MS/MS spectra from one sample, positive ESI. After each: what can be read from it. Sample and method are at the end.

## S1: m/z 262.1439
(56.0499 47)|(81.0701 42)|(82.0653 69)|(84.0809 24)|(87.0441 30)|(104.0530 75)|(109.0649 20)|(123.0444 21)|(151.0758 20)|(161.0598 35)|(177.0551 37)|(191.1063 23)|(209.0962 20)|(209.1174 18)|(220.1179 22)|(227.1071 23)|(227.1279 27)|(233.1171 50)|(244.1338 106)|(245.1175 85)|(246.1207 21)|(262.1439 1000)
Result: Likely formula C15H19NO3 ([M+H]+, ion C15H20NO3+). Estimated probability 0.95. Observed at 101 s.
Peak formulas, by exact mass: 262.1439: C15H20NO3+ (precursor); 245.1175: C15H17O3+ (loss of NH3); 244.1338: C15H18NO2+ (loss of H2O); 233.1171: C14H17O3+ (loss of CH3N); 227.1071: C15H15O2+ (loss of H2O + NH3); 209.1174: C12H17O3+ (loss of C3H3N); 209.0962: C15H13O+ (loss of 2 H2O + NH3); 191.1063: C12H15O2+ (loss of C3H5NO); 177.0551: C10H9O3+ (loss of C5H11N); 161.0598: C10H9O2+ (loss of C5H11NO); 151.0758: C9H11O2+ (loss of C6H9NO); 123.0444: C7H7O2+ (loss of C8H13NO); 109.0649: C7H9O+ (loss of C8H11NO2); 87.0441: C4H7O2+ (loss of C11H13NO); 84.0809: C5H10N+ (loss of C10H10O3); 82.0653: C5H8N+ (loss of C10H12O3); 81.0701: C6H9+ (loss of C9H11NO3); 56.0499: C3H6N+

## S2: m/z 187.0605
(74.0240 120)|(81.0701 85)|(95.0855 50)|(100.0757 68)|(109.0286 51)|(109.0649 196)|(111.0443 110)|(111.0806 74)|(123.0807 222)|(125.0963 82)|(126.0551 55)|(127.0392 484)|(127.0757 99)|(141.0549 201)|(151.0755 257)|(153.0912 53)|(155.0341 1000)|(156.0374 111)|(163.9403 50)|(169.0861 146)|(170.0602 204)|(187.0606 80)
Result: Likely formula C8H10O5 ([M+H]+, ion C8H11O5+). Estimated probability 0.91. Observed at 119 s.
Structure candidates for C8H10O5 [M+H]+, most likely first: methyl 2-(3-methoxy-5-oxo-2H-furan-2-yl)acetate, COC(=O)CC1OC(=O)C=C1OC, p=14%; methyl 4-methoxy-2-methyl-5-oxo-2H-furan-3-carboxylate, COC(=O)C1=C(OC)C(=O)OC1C, p=3%; something else, p=83%
Peak formulas, by exact mass: 187.0606: C8H11O5+ (precursor); 155.0341: C7H7O4+ (loss of CH4O); 141.0549: C7H9O3+ (loss of CH2O2); 127.0392: C6H7O3+ (loss of C2H4O2); 111.0443: C6H7O2+ (loss of C2H4O3); 109.0649: C7H9O+ (loss of CH2O4); 109.0286: C6H5O2+ (loss of C2H6O3); 81.0701: C6H9+ (loss of C2H2O5)

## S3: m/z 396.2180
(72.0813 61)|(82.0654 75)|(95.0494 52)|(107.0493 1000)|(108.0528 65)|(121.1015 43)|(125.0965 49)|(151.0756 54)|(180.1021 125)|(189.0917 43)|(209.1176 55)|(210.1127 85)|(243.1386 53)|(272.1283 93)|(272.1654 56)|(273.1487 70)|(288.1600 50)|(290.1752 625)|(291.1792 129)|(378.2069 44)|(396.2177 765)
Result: Ion formula C24H30NO4+; adduct and structure open. Estimated probability 0.98. Observed at 188 s.
Peak formulas, by exact mass: 396.2177: C24H30NO4+ (precursor); 378.2069: C24H28NO3+ (loss of H2O); 290.1752: C17H24NO3+ (loss of C7H6O); 288.1600: C17H22NO3+ (loss of C7H8O); 273.1487: C17H21O3+ (loss of C7H9NO); 272.1654: C17H22NO2+ (loss of C7H8O2); 272.1283: C16H18NO3+ (loss of C8H12O); 243.1386: C16H19O2+ (loss of C8H11NO2); 210.1127: C11H16NO3+ (loss of C13H14O); 209.1176: C12H17O3+ (loss of C12H13NO); 189.0917: C12H13O2+; 180.1021: C10H14NO2+; 151.0756: C9H11O2+; 125.0965: C8H13O+; 121.1015: C9H13+; 107.0493: C7H7O+; 95.0494: C6H7O+; 82.0654: C5H8N+; 72.0813: C4H10N+

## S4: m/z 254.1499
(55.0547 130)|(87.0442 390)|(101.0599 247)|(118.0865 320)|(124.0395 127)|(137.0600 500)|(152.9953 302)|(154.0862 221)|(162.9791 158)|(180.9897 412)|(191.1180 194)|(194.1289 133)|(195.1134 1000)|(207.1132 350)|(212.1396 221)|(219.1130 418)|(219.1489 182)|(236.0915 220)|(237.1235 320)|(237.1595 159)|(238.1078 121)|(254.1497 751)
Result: Tentative composition C12H20N3O3+. Estimated probability 0.75. Observed at 39 s.
Peak formulas, by exact mass: 254.1497: C12H20N3O3+ (precursor); 237.1235: C12H17N2O3+ (loss of NH3); 219.1130: C12H15N2O2+ (loss of H2O + NH3); 212.1396: C10H18N3O2+ (loss of C2H2O); 207.1132: C11H15N2O2+ (loss of CH5NO); 195.1134: C10H15N2O2+ (loss of C2H5NO); 194.1289: C10H16N3O+ (loss of C2H4O2); 191.1180: C11H15N2O+ (loss of CH5NO2); 154.0862: C8H12NO2+ (loss of C4H8N2O); 137.0600: C8H9O2+ (loss of C4H11N3O); 124.0395: C6H6NO2+ (loss of C6H14N2O); 118.0865: C5H12NO2+ (loss of C7H8N2O); 101.0599: C5H9O2+ (loss of C7H11N3O); 87.0442: C4H7O2+ (loss of C8H13N3O); 55.0547: C4H7+ (loss of C8H13N3O3)

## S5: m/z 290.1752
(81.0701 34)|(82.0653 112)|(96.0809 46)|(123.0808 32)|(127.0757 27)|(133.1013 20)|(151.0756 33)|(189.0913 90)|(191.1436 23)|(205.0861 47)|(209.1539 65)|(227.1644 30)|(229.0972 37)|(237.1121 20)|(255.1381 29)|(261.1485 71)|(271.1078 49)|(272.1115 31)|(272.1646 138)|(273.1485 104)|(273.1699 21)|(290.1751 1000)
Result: Ion formula C17H24NO3+; adduct and structure open. Estimated probability 1.00. Observed at 161 s.
Peak formulas, by exact mass: 290.1751: C17H24NO3+ (precursor); 273.1485: C17H21O3+ (loss of NH3); 272.1646: C17H22NO2+ (loss of H2O); 261.1485: C16H21O3+ (loss of CH3N); 255.1381: C17H19O2+ (loss of H2O + NH3); 209.1539: C13H21O2+ (loss of C4H3NO); 205.0861: C12H13O3+ (loss of C5H11N); 191.1436: C13H19O+ (loss of C4H5NO2); 189.0913: C12H13O2+ (loss of C5H11NO); 151.0756: C9H11O2+ (loss of C8H13NO); 133.1013: C10H13+ (loss of C7H11NO3); 127.0757: C7H11O2+ (loss of C10H13NO); 123.0808: C8H11O+ (loss of C9H13NO2); 96.0809: C6H10N+ (loss of C11H14O3); 82.0653: C5H8N+; 81.0701: C6H9+

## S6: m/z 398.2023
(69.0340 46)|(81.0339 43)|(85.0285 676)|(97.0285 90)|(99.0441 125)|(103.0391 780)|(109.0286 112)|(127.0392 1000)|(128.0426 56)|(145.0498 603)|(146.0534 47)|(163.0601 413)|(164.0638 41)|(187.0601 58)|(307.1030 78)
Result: Likely formula C16H28O10 ([M+NH4]+, ion C16H32NO10+). Estimated probability 0.99. Observed at 159 s.
Structure candidates for C16H28O10 [M+NH4]+, most likely first: CCC(C)OC1OC(COC(=O)CC(C)(O)CC(=O)O)C(O)C(O)C1O (in silico), p=9%; CCCCOC1OC(COC(=O)CC(C)(O)CC(=O)O)C(O)C(O)C1O (in silico), p=4%; CC(C)COC1OC(COC(=O)CC(C)(O)CC(=O)O)C(O)C(O)C1O (in silico), p=3%; something else, p=84%
Peak formulas, by exact mass: 187.0601: C8H11O5+; 163.0601: C6H11O5+; 145.0498: C6H9O4+; 127.0392: C6H7O3+; 109.0286: C6H5O2+; 103.0391: C4H7O3+; 99.0441: C5H7O2+; 97.0285: C5H5O2+; 85.0285: C4H5O2+; 81.0339: C5H5O+; 69.0340: C4H5O+

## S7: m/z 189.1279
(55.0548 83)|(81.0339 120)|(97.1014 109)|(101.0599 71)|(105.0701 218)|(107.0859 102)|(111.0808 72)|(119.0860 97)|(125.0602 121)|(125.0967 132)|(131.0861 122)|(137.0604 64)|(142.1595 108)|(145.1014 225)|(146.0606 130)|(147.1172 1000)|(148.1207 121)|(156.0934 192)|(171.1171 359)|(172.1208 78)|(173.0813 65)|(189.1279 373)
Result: Ion formula C13H17O+; adduct and structure open. Estimated probability 0.90. Observed at 72 s.
Peak formulas, by exact mass: 189.1279: C13H17O+ (precursor); 171.1171: C13H15+ (loss of H2O); 156.0934: C12H12+•; 147.1172: C11H15+ (loss of C2H2O); 145.1014: C11H13+ (loss of C2H4O); 131.0861: C10H11+ (loss of C3H6O); 125.0967: C8H13O+ (loss of C5H4); 119.0860: C9H11+ (loss of C4H6O); 111.0808: C7H11O+ (loss of C6H6); 107.0859: C8H11+ (loss of C5H6O); 105.0701: C8H9+ (loss of C5H8O); 97.1014: C7H13+ (loss of C6H4O); 81.0339: C5H5O+ (loss of C8H12); 55.0548: C4H7+ (loss of C9H10O)

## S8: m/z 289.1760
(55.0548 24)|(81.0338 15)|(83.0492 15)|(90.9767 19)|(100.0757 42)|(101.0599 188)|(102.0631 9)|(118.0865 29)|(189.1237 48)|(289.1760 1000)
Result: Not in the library, but it fragments like 4-aminovaleric acid betaine (CC(CCC(=O)[O-])[N+](C)(C)C) offset by +129.0426 = +C5H7NO3. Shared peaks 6, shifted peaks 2. Formula C13H24N2O5, [M+H]+. The scaffold is a hypothesis. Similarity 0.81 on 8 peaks. Observed at 54 s.
Peak formulas, by exact mass: 289.1760: C13H25N2O5+ (precursor); 189.1237: C8H17N2O3+ (loss of C5H8O2); 101.0599: C5H9O2+ (loss of C8H16N2O3); 100.0757: C5H10NO+ (loss of C8H15NO4); 83.0492: C5H7O+; 55.0548: C4H7+

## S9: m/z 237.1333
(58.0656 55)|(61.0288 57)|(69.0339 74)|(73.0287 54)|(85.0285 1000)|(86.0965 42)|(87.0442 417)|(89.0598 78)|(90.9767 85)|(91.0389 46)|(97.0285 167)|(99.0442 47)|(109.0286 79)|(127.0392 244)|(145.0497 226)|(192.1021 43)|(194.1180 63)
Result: Likely formula C10H20O6 ([M+H]+, ion C10H21O6+). Estimated probability 0.94. Observed at 85 s.
Structure candidates for C10H20O6 [M+H]+, most likely first: Butyl-a-glucopyranoside, CCCCOC1OC(CO)C(O)C(O)C1O, p=23%; 2-butoxy-5-[(1R)-1,2-dihydroxyethyl]oxolane-3,4-diol, CCCCOC1OC(C(O)CO)C(O)C1O, p=4%; something else, p=73%
Peak formulas, by exact mass: 127.0392: C6H7O3+ (loss of C4H14O3); 109.0286: C6H5O2+ (loss of C4H16O4); 99.0442: C5H7O2+ (loss of C5H14O4); 97.0285: C5H5O2+ (loss of C5H16O4); 91.0389: C3H7O3+ (loss of C7H14O3); 89.0598: C4H9O2+ (loss of C6H12O4); 87.0442: C4H7O2+ (loss of C6H14O4); 85.0285: C4H5O2+ (loss of C6H16O4); 73.0287: C3H5O2+ (loss of C7H16O4); 69.0339: C4H5O+ (loss of C6H16O5); 61.0288: C2H5O2+ (loss of C8H16O4)

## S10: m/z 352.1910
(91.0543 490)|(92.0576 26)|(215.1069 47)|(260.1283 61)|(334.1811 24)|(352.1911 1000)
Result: Level 3: related to the [M+H]+ ion of donepezil, COc1cc2c(cc1OC)C(=O)C(CC1CCN(Cc3ccccc3)CC1)C2, with -C2H4 (-28.0313 Da). 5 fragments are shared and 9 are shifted. That gives C22H25NO3 ([M+H]+). The scaffold is a hypothesis. Observed at 176 s.
Peak formulas, by exact mass: 352.1911: C22H26NO3+ (precursor); 334.1811: C22H24NO2+ (loss of H2O); 260.1283: C15H18NO3+ (loss of C7H8); 215.1069: C14H15O2+ (loss of C8H11NO); 91.0543: C7H7+

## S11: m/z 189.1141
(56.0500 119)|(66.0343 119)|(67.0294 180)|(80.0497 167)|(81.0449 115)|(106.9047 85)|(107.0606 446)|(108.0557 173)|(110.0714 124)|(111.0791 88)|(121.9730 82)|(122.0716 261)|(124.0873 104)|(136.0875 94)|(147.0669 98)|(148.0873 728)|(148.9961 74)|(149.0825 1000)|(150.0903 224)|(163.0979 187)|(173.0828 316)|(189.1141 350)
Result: Tentative composition C10H13N4+. Estimated probability 0.69. Observed at 439 s.
Peak formulas, by exact mass: 189.1141: C10H13N4+ (precursor); 173.0828: C9H9N4+ (loss of CH4); 163.0979: C8H11N4+ (loss of C2H2); 149.0825: C7H9N4+ (loss of C3H4); 148.0873: C8H10N3+ (loss of C2H3N); 147.0669: C7H7N4+ (loss of C3H6); 136.0875: C7H10N3+ (loss of C3H3N); 124.0873: C6H10N3+ (loss of C4H3N); 122.0716: C6H8N3+ (loss of C4H5N); 110.0714: C5H8N3+ (loss of C5H5N); 108.0557: C5H6N3+ (loss of C5H7N); 107.0606: C6H7N2+ (loss of C4H6N2); 81.0449: C4H5N2+ (loss of C6H8N2); 80.0497: C5H6N+ (loss of C5H7N3); 67.0294: C3H3N2+ (loss of C7H10N2); 66.0343: C4H4N+ (loss of C6H9N3); 56.0500: C3H6N+ (loss of C7H7N3)

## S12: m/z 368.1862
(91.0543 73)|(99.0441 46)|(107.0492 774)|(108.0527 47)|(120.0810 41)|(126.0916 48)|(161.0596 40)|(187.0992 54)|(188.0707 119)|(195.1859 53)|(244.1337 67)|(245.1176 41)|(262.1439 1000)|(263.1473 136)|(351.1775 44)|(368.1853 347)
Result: Tentative composition C22H26NO4+. Estimated probability 0.86. Observed at 160 s.
Peak formulas, by exact mass: 368.1853: C22H26NO4+ (precursor); 262.1439: C15H20NO3+ (loss of C7H6O); 245.1176: C15H17O3+ (loss of C7H9NO); 244.1337: C15H18NO2+ (loss of C7H8O2); 188.0707: C11H10NO2+ (loss of C11H16O2); 161.0596: C10H9O2+; 126.0916: C7H12NO+; 120.0810: C8H10N+; 107.0492: C7H7O+; 99.0441: C5H7O2+; 91.0543: C7H7+

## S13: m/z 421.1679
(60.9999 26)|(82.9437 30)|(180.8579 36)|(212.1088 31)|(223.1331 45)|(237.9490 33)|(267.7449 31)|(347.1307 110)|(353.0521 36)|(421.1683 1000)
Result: No confident match or formula. Observed at 61 s.

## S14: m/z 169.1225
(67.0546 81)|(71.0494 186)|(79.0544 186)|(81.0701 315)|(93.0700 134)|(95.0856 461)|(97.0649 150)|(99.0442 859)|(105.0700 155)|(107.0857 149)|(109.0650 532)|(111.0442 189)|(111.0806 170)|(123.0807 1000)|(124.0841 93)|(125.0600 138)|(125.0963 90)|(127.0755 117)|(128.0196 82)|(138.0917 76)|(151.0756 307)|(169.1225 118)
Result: Ion formula C10H17O2+; adduct and structure open. Estimated probability 1.00. Observed at 139 s.
Peak formulas, by exact mass: 169.1225: C10H17O2+ (precursor); 127.0755: C7H11O2+ (loss of C3H6); 125.0963: C8H13O+ (loss of C2H4O); 125.0600: C7H9O2+ (loss of C3H8); 123.0807: C8H11O+ (loss of C2H6O); 111.0806: C7H11O+ (loss of C3H6O); 111.0442: C6H7O2+ (loss of C4H10); 109.0650: C7H9O+ (loss of C3H8O); 107.0857: C8H11+ (loss of C2H6O2); 105.0700: C8H9+ (loss of C2H8O2); 99.0442: C5H7O2+ (loss of C5H10); 97.0649: C6H9O+ (loss of C4H8O); 95.0856: C7H11+ (loss of C3H6O2); 93.0700: C7H9+ (loss of C3H8O2); 81.0701: C6H9+ (loss of C4H8O2); 79.0544: C6H7+ (loss of C4H10O2); 71.0494: C4H7O+ (loss of C6H10O); 67.0546: C5H7+ (loss of C5H10O2)

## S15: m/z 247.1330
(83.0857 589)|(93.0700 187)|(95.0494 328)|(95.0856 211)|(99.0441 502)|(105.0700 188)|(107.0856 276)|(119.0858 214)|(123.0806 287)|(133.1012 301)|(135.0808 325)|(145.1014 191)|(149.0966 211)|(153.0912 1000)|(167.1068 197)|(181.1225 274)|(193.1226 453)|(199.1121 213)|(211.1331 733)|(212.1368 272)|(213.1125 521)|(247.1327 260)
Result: Ion formula C15H19O3+; adduct and structure open. Estimated probability 0.99. Observed at 150 s.
Peak formulas, by exact mass: 247.1327: C15H19O3+ (precursor); 199.1121: C14H15O+ (loss of CH4O2); 193.1226: C12H17O2+ (loss of C3H2O); 181.1225: C11H17O2+ (loss of C4H2O); 167.1068: C10H15O2+ (loss of C5H4O); 153.0912: C9H13O2+ (loss of C6H6O); 149.0966: C10H13O+ (loss of C5H6O2); 145.1014: C11H13+ (loss of C4H6O3); 135.0808: C9H11O+ (loss of C6H8O2); 133.1012: C10H13+ (loss of C5H6O3); 123.0806: C8H11O+ (loss of C7H8O2); 119.0858: C9H11+ (loss of C6H8O3); 107.0856: C8H11+ (loss of C7H8O3); 105.0700: C8H9+ (loss of C7H10O3); 99.0441: C5H7O2+ (loss of C10H12O); 95.0856: C7H11+ (loss of C8H8O3); 95.0494: C6H7O+ (loss of C9H12O2); 93.0700: C7H9+ (loss of C8H10O3); 83.0857: C6H11+ (loss of C9H8O3)

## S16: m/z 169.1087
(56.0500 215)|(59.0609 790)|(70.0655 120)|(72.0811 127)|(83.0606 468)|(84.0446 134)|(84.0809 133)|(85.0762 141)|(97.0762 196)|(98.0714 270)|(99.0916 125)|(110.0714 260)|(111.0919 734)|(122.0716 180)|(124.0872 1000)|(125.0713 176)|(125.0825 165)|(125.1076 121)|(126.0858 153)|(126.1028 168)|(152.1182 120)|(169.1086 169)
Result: Ion formula C7H13N4O+; adduct and structure open. Estimated probability 0.96. Observed at 452 s.
Peak formulas, by exact mass: 169.1086: C7H13N4O+ (precursor); 126.1028: C6H12N3+ (loss of HNCO); 125.0825: C5H9N4+ (loss of C2H4O); 125.0713: C6H9N2O+ (loss of CH4N2); 124.0872: C6H10N3+ (loss of CH3NO); 122.0716: C6H8N3+ (loss of CH5NO); 111.0919: C6H11N2+ (loss of CH2N2O); 110.0714: C5H8N3+ (loss of C2H5NO); 99.0916: C5H11N2+ (loss of C2H2N2O); 98.0714: C4H8N3+ (loss of C3H5NO); 97.0762: C5H9N2+ (loss of C2H4N2O); 85.0762: C4H9N2+ (loss of C3H4N2O); 84.0809: C5H10N+ (loss of C2H3N3O); 84.0446: C4H6NO+ (loss of C3H7N3); 83.0606: C4H7N2+ (loss of C3H6N2O); 72.0811: C4H10N+ (loss of C3H3N3O); 70.0655: C4H8N+ (loss of C3H5N3O); 59.0609: C2H7N2+ (loss of C5H6N2O); 56.0500: C3H6N+ (loss of C4H7N3O)

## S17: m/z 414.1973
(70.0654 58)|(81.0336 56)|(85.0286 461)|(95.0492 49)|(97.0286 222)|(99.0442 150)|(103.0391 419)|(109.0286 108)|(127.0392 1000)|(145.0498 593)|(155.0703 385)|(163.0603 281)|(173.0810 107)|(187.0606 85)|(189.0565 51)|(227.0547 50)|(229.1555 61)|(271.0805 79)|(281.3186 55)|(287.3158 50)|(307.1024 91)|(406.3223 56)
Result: Likely formula C16H28O11 ([M+NH4]+, ion C16H32NO11+). Estimated probability 0.95. Observed at 118 s.
Peak formulas, by exact mass: 227.0547: C10H11O6+ (loss of C6H21NO5); 187.0606: C8H11O5+; 173.0810: C8H13O4+; 163.0603: C6H11O5+; 155.0703: C8H11O3+; 145.0498: C6H9O4+; 127.0392: C6H7O3+; 109.0286: C6H5O2+; 103.0391: C4H7O3+; 99.0442: C5H7O2+; 97.0286: C5H5O2+; 95.0492: C6H7O+; 85.0286: C4H5O2+; 81.0336: C5H5O+

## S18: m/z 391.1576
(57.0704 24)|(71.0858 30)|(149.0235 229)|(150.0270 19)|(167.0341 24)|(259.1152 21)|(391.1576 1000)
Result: Likely formula C15H28O10 ([M+Na]+, ion C15H28NaO10+). This ion alone may not settle the call. Estimated probability 0.92. Observed at 84 s.
Peak formulas, by exact mass: 391.1576: C15H28NaO10+ (precursor); 259.1152: C10H20NaO6+ (loss of C5H8O4); 167.0341: C8H7O4+; 149.0235: C8H5O3+; 71.0858: C5H11+; 57.0704: C4H9+

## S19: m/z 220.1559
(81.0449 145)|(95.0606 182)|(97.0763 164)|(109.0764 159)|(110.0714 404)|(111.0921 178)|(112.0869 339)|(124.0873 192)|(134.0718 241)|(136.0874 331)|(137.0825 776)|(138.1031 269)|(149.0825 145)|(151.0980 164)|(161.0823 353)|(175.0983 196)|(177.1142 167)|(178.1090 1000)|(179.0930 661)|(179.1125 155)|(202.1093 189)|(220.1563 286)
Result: Ion formula C11H18N5+; adduct and structure open. This ion alone may not settle the call. Estimated probability 0.98. Observed at 476 s.
Peak formulas, by exact mass: 220.1563: C11H18N5+ (precursor); 178.1090: C8H12N5+ (loss of C3H6); 175.0983: C9H11N4+ (loss of C2H7N); 161.0823: C8H9N4+ (loss of C3H9N); 151.0980: C7H11N4+ (loss of C4H7N); 149.0825: C7H9N4+ (loss of C4H9N); 138.1031: C7H12N3+ (loss of C4H6N2); 137.0825: C6H9N4+ (loss of C5H9N); 136.0874: C7H10N3+ (loss of C4H8N2); 134.0718: C7H8N3+ (loss of C4H10N2); 124.0873: C6H10N3+ (loss of C5H8N2); 112.0869: C5H10N3+ (loss of C6H8N2); 111.0921: C6H11N2+ (loss of C5H7N3); 110.0714: C5H8N3+ (loss of C6H10N2); 109.0764: C6H9N2+ (loss of C5H9N3); 97.0763: C5H9N2+ (loss of C6H9N3); 95.0606: C5H7N2+ (loss of C6H11N3); 81.0449: C4H5N2+ (loss of C7H13N3)

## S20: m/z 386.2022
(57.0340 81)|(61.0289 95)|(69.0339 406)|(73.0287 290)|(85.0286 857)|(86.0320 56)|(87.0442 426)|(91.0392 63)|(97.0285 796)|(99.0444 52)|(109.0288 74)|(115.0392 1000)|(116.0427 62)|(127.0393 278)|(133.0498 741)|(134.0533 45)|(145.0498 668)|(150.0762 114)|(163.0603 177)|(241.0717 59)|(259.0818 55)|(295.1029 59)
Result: Likely formula C15H28O10 ([M+NH4]+, ion C15H32NO10+). Estimated probability 0.96. Observed at 110 s.
Structure candidates for C15H28O10 [M+NH4]+, most likely first: CCCCOC1OC(COC2OCC(O)C(O)C2O)C(O)C(O)C1O (in silico), p=7%; CCC(C)OC1OC(COC2OCC(O)C(O)C2O)C(O)C(O)C1O (in silico), p=5%; CC(C)COC1OC(COC2OCC(O)C(O)C2O)C(O)C(O)C1O (in silico), p=4%; something else, p=84%
Peak formulas, by exact mass: 163.0603: C6H11O5+; 150.0762: C5H12NO4+; 145.0498: C6H9O4+; 133.0498: C5H9O4+; 127.0393: C6H7O3+; 115.0392: C5H7O3+; 109.0288: C6H5O2+; 99.0444: C5H7O2+; 97.0285: C5H5O2+; 91.0392: C3H7O3+; 87.0442: C4H7O2+; 85.0286: C4H5O2+; 73.0287: C3H5O2+; 69.0339: C4H5O+; 61.0289: C2H5O2+; 57.0340: C3H5O+

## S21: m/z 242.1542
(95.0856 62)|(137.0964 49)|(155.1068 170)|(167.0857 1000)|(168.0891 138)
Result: Ion formula C16H20NO+; adduct and structure open. Class: Benzene and substituted derivatives. Estimated probability 0.97. Observed at 204 s.
Peak formulas, by exact mass: 167.0857: C13H11+ (loss of C3H9NO); 137.0964: C9H13O+ (loss of C7H7N); 95.0856: C7H11+ (loss of C9H9NO)

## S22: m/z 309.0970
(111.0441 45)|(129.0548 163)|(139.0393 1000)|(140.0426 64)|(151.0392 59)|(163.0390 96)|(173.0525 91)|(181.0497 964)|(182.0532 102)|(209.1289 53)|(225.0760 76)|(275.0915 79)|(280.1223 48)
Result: Tentative composition C15H17O7+. Estimated probability 0.88. Observed at 149 s.
Peak formulas, by exact mass: 225.0760: C11H13O5+ (loss of C4H4O2); 181.0497: C9H9O4+ (loss of C6H8O3); 163.0390: C9H7O3+ (loss of C6H10O4); 151.0392: C8H7O3+ (loss of C7H10O4); 139.0393: C7H7O3+ (loss of C8H10O4); 129.0548: C6H9O3+ (loss of C9H8O4); 111.0441: C6H7O2+ (loss of C9H10O5)

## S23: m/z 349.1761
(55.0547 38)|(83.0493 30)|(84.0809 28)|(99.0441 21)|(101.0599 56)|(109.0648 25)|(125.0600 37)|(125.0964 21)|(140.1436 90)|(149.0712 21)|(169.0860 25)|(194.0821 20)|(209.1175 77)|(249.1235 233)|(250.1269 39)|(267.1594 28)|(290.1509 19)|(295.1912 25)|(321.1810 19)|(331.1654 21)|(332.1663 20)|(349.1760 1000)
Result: Likely formula C18H24N2O5 ([M+H]+, ion C18H25N2O5+). Estimated probability 0.83. Observed at 155 s.
Peak formulas, by exact mass: 349.1760: C18H25N2O5+ (precursor); 331.1654: C18H23N2O4+ (loss of H2O); 321.1810: C17H25N2O4+ (loss of CO); 267.1594: C15H23O4+ (loss of C3H2N2O); 249.1235: C13H17N2O3+ (loss of C5H8O2); 209.1175: C12H17O3+ (loss of C6H8N2O2); 194.0821: C10H12NO3+ (loss of C8H13NO2); 169.0860: C9H13O3+ (loss of C9H12N2O2); 149.0712: C8H9N2O+; 140.1436: C9H18N+; 125.0964: C8H13O+; 125.0600: C7H9O2+; 109.0648: C7H9O+; 101.0599: C5H9O2+; 99.0441: C5H7O2+; 84.0809: C5H10N+; 83.0493: C5H7O+; 55.0547: C4H7+

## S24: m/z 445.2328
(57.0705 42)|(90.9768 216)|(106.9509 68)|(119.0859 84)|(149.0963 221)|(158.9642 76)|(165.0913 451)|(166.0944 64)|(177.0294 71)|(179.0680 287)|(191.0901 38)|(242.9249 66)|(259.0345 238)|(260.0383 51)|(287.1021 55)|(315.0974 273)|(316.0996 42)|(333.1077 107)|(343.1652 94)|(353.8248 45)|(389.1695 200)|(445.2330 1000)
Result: Likely formula C20H39O7P ([M+Na]+, ion C20H39NaO7P+). Estimated probability 0.92. Observed at 371 s.
Structure candidates for C20H39O7P [M+Na]+, most likely first: dibutyl 2-dibutoxyphosphorylbutanedioate, CCCCOC(=O)CC(C(=O)OCCCC)P(=O)(OCCCC)OCCCC, p=35%; CC(C)COC(=O)CC(C(=O)OCC(C)C)P(=O)(OCC(C)C)OCC(C)C (in silico), p=4%; something else, p=61%
Peak formulas, by exact mass: 445.2330: C20H39NaO7P+ (precursor); 389.1695: C16H31NaO7P+ (loss of C4H8); 343.1652: C15H29NaO5P+ (loss of C5H10O2); 333.1077: C12H23NaO7P+ (loss of C8H16); 315.0974: C12H21NaO6P+ (loss of C8H18O); 287.1021: C11H21NaO5P+ (loss of C9H18O2); 259.0345: C8H13NaO6P+ (loss of C12H26O); 179.0680: C8H12NaO3+; 177.0294: C4H11NaO4P+; 165.0913: C10H13O2+; 149.0963: C10H13O+; 119.0859: C9H11+; 57.0705: C4H9+

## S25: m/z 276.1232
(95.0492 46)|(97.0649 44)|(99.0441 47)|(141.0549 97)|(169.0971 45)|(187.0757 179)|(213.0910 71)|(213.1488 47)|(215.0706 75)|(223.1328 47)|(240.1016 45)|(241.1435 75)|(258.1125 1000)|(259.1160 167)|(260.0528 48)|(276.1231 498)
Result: Ion formula C15H18NO4+; adduct and structure open. Estimated probability 1.00. Observed at 155 s.
Peak formulas, by exact mass: 276.1231: C15H18NO4+ (precursor); 258.1125: C15H16NO3+ (loss of H2O); 240.1016: C15H14NO2+ (loss of 2 H2O); 215.0706: C13H11O3+ (loss of C2H7NO); 213.0910: C14H13O2+ (loss of CH5NO2); 187.0757: C12H11O2+ (loss of C3H7NO2); 141.0549: C7H9O3+ (loss of C8H9NO); 99.0441: C5H7O2+ (loss of C10H11NO2); 97.0649: C6H9O+ (loss of C9H9NO3); 95.0492: C6H7O+ (loss of C9H11NO3)

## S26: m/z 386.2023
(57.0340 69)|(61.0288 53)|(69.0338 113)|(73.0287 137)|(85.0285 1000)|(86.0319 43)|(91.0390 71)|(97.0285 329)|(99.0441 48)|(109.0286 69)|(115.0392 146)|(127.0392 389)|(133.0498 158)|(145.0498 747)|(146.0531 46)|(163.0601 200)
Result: Likely formula C15H28O10 ([M+NH4]+, ion C15H32NO10+). Estimated probability 0.98. Observed at 84 s.
Structure candidates for C15H28O10 [M+NH4]+, most likely first: CCCCOC1OC(COC2OCC(O)C(O)C2O)C(O)C(O)C1O (in silico), p=7%; CCC(C)OC1OC(COC2OCC(O)C(O)C2O)C(O)C(O)C1O (in silico), p=5%; CC(C)COC1OC(COC2OCC(O)C(O)C2O)C(O)C(O)C1O (in silico), p=4%; something else, p=84%
Peak formulas, by exact mass: 163.0601: C6H11O5+; 145.0498: C6H9O4+; 133.0498: C5H9O4+; 127.0392: C6H7O3+; 115.0392: C5H7O3+; 109.0286: C6H5O2+; 99.0441: C5H7O2+; 97.0285: C5H5O2+; 91.0390: C3H7O3+; 85.0285: C4H5O2+; 73.0287: C3H5O2+; 69.0338: C4H5O+; 61.0288: C2H5O2+; 57.0340: C3H5O+

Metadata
Organism: Homo sapiens
Acquired on: Q Exactive
Study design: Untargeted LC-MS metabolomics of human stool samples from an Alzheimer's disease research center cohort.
Material: stool
Project: U19 Stanford ADRC Samples
Keywords: metabolomics, stool samples
Accession: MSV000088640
